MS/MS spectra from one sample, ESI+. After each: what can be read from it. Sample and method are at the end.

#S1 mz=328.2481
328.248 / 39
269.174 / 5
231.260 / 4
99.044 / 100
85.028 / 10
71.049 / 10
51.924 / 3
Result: Composition C18H34NO4+; not identified further. (p = 0.99). RT 5.6 min.

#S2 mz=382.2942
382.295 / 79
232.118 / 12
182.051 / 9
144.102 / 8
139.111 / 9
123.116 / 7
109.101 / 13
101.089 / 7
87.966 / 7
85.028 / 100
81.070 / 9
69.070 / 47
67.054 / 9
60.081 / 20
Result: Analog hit: CAR 14:1 | [M]+ | delta +12.0000 | +C. That gives C22H40NO4+. The scaffold is a hypothesis. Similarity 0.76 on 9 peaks. RT 6.1 min.

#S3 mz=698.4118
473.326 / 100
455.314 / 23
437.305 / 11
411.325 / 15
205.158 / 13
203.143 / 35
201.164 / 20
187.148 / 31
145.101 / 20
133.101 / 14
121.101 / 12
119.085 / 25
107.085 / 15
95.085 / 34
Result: C36H60NO12+; most likely C36H56O12 as [M+NH4]+. No structure assigned. Likely class: Prenol lipids. (p = 0.99). RT 5.5 min.
Structure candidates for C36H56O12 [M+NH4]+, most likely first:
- CC1(C)CCC2(C(=O)OC3OC(CO)C(O)C(O)C3O)CCC3(C)C(=CCC4C5(C)CC(O)C(O)C(C)(OC=O)C5CCC43C)C2C1O: 0.08
- Suavissimoside R1, CC1CCC2(C(=O)OC3OC(CO)C(O)C(O)C3O)CCC3(C)C(=CCC4C5(C)CC(O)C(O)C(C)(C(=O)O)C5CCC43C)C2C1(C)O: 0.03
- CC1CCC2(C(=O)OC3OC(CO)C(O)C(O)C3O)CCC3(C)C(=CCC4C5(C)CC(O)C(O)C(C)(OC=O)C5CCC43C)C2C1(C)O: 0.03
- none of these: 0.86

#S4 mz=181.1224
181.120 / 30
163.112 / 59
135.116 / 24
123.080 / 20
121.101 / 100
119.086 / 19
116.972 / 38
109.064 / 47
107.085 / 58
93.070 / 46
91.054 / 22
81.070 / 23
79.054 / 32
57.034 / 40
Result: Composition C11H17O2+; not identified further. (p = 1.00). RT 4.5 min.

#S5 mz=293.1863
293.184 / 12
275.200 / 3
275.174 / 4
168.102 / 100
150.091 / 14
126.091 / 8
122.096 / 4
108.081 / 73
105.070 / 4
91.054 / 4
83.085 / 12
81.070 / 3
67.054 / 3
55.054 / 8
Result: Composition C16H25N2O3+; not identified further. (p = 0.98). RT 5.1 min.

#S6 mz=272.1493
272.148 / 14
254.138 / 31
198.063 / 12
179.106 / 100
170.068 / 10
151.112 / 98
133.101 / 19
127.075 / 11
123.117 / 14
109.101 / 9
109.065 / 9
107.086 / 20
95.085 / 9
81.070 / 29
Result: C13H22NO5+; most likely C13H21NO5 as [M+H]+. No structure assigned. Likely class: Carboxylic acids and derivatives. (p = 0.84). RT 4.5 min.

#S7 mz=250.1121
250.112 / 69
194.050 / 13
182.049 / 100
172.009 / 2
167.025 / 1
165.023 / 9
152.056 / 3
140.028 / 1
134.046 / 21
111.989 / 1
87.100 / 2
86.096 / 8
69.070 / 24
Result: Composition C11H16N5S+; not identified further. Likely class: Imidazopyrimidines. (p = 0.99). RT 5.4 min.

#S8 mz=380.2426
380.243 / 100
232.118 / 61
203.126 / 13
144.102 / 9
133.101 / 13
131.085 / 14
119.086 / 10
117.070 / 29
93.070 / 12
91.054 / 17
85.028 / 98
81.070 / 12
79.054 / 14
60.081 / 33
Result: Level 3: CAR 14:4;O | C21H33NO5 | [M+H]+. RT 5.3 min.

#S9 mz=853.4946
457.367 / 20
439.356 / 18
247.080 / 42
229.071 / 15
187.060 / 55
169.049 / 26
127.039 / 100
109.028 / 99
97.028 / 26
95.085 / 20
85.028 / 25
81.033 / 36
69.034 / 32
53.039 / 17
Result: C45H73O15+; most likely C45H72O15 as [M+H]+. No structure assigned. (p = 0.95). RT 6.2 min.

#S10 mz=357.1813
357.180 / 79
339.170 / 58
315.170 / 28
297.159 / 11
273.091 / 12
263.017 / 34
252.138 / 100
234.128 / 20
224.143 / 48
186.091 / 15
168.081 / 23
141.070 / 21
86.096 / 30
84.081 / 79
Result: C20H25N2O4+ fits the precursor and fragments; [M+H]+ of C20H24N2O4. Structure not assigned. RT 4.7 min.

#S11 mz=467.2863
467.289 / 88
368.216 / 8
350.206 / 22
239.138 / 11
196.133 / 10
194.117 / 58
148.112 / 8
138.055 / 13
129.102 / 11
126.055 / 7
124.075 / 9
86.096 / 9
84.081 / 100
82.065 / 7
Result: Unassigned. RT 4.7 min.

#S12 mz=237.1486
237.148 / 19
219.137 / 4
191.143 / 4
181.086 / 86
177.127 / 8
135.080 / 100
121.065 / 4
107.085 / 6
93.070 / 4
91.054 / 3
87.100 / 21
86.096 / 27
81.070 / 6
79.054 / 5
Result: The ion is best explained as C14H21O3+. RT 5.0 min.

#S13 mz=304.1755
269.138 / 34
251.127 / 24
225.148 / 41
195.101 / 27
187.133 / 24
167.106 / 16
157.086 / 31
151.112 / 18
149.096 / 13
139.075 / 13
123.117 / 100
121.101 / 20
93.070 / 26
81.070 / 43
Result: C14H26NO6+; most likely C14H22O6 as [M+NH4]+. No structure assigned. (p = 0.97). RT 4.8 min.

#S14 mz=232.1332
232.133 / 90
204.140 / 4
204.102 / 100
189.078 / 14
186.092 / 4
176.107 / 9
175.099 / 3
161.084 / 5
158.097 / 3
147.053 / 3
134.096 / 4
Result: C14H18NO2+; most likely C14H17NO2 as [M+H]+. No structure assigned. (p = 0.81). RT 5.7 min.
Structure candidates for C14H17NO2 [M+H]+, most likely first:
- 6-ethoxy-3-ethyl-2-methyl-1H-quinolin-4-one, CCOc1ccc2[nH]c(C)c(CC)c(=O)c2c1: 0.08
- 6-ethoxy-2-ethyl-3-methyl-1H-quinolin-4-one, CCOc1ccc2[nH]c(CC)c(C)c(=O)c2c1: 0.06
- none of these: 0.86

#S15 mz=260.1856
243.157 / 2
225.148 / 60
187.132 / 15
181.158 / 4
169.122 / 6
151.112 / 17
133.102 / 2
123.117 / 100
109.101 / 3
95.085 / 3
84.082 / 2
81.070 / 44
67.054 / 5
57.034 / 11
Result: Composition C13H26NO4+; not identified further. (p = 1.00). RT 5.4 min.

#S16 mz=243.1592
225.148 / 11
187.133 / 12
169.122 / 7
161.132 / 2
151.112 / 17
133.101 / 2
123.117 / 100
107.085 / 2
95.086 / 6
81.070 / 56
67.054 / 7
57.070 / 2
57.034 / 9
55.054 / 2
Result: C13H23O4+; most likely C13H22O4 as [M+H]+. No structure assigned. (p = 0.88). RT 5.4 min.

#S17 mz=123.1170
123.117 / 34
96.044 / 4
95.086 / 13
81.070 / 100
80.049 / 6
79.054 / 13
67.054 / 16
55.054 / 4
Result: Composition C9H15+; not identified further. (p = 1.00). RT 5.4 min.

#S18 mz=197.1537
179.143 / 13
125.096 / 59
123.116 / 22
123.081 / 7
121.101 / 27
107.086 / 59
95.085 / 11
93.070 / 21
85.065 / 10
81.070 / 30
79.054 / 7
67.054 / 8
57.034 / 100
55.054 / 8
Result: Composition C12H21O2+; not identified further. (p = 0.99). RT 5.8 min.

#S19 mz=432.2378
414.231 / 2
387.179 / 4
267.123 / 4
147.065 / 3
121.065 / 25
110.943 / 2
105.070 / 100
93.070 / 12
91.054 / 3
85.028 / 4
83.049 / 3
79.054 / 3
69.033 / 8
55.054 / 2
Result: Tentative composition C24H34NO6+. (p = 0.85). RT 6.2 min.

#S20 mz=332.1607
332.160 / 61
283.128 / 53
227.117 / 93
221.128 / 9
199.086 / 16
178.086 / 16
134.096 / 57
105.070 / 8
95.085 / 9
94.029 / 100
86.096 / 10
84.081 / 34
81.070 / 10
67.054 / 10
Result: Formula only (level 4): C17H21N3O4, [M+H]+. RT 4.5 min.

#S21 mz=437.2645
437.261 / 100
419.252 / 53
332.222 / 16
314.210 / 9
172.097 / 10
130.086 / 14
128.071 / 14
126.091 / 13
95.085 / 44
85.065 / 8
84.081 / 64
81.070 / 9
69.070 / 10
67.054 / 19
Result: Unassigned. RT 5.3 min.

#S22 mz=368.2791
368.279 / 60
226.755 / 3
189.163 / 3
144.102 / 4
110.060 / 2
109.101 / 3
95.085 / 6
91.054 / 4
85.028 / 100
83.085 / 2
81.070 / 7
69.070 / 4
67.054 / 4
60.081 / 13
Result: Composition C21H38NO4+; not identified further. Likely class: Fatty Acyls. (p = 1.00). RT 6.0 min.

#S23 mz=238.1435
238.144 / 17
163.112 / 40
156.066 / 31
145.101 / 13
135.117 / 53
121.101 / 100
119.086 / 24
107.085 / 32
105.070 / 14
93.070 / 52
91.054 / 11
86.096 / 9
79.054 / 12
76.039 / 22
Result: Composition C13H20NO3+; not identified further. Likely class: Carboxylic acids and derivatives. (p = 0.99). RT 4.5 min.

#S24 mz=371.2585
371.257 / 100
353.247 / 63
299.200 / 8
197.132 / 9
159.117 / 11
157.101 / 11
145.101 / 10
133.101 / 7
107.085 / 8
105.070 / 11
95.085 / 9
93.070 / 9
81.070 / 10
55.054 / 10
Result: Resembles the [M+H-2H2O]+ spectrum of Muricholic acid (CC(CCC(=O)O)C1CCC2C3C(O)C(O)C4CC(O)CCC4(C)C3CCC12C, m/z 373.2737); the precursor differs by -H2. That gives C24H35O3+. The formula is firmer than the structure. RT 5.5 min.

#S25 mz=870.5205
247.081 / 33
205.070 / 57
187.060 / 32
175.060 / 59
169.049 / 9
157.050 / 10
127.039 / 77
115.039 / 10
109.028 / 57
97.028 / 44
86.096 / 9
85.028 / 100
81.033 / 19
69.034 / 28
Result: C45H76NO15+; most likely C45H72O15 as [M+NH4]+. No structure assigned. Likely class: Prenol lipids. (p = 0.93). RT 6.1 min.

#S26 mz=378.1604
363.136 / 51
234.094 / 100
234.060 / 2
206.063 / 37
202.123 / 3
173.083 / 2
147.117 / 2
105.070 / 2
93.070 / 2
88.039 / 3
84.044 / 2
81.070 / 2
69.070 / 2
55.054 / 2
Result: Not annotated. RT 5.2 min.

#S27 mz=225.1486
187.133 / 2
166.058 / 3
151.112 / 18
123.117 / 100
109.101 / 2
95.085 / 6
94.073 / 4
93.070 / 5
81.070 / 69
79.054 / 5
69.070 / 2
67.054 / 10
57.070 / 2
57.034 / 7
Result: Composition C13H21O3+; not identified further. (p = 0.99). RT 5.4 min.

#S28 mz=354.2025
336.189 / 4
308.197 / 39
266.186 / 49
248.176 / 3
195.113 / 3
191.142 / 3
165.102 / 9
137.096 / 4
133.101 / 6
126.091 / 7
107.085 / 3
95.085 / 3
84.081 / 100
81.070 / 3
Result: C17H28N3O5+; most likely C17H27N3O5 as [M+H]+. No structure assigned. (p = 0.89). RT 5.4 min.

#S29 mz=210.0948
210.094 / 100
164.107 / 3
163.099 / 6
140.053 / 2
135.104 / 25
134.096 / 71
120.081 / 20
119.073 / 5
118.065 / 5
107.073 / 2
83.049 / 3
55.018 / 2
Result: Composition C11H16NOS+; not identified further. (p = 0.98). RT 5.5 min.

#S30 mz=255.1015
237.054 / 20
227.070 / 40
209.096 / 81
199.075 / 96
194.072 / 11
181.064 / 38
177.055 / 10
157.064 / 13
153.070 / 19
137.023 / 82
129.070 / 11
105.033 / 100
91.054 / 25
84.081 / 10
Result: Best formula C16H14O3 as [M+H]+; not identified further. RT 5.3 min.

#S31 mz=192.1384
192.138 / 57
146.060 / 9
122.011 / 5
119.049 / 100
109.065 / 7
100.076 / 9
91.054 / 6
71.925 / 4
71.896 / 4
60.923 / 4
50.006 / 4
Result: Composition C12H18NO+; not identified further. Likely class: Benzene and substituted derivatives. (p = 1.00). RT 5.8 min.

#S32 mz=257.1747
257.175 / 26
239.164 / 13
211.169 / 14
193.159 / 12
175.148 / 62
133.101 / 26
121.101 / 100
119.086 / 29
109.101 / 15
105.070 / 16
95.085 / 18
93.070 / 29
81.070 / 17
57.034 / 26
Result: C14H25O4+; most likely C14H24O4 as [M+H]+. No structure assigned. (p = 0.91). RT 5.5 min.

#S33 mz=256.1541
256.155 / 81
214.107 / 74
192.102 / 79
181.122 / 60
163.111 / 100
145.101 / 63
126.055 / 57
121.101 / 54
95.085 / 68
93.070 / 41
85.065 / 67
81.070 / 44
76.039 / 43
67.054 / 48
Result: Composition C13H22NO4+; not identified further. Likely class: Carboxylic acids and derivatives. (p = 1.00). RT 4.5 min.

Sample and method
Organism or sample type: Mus musculus
Instrument: Q Exactive
Study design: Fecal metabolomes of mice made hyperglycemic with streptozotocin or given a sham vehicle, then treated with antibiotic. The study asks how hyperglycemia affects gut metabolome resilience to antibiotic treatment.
Sample metadata: material: feces; strain: C57BL/6J; method: Q Exactive
Data set: Hyperglycemic Gut Antibiotic Resilience
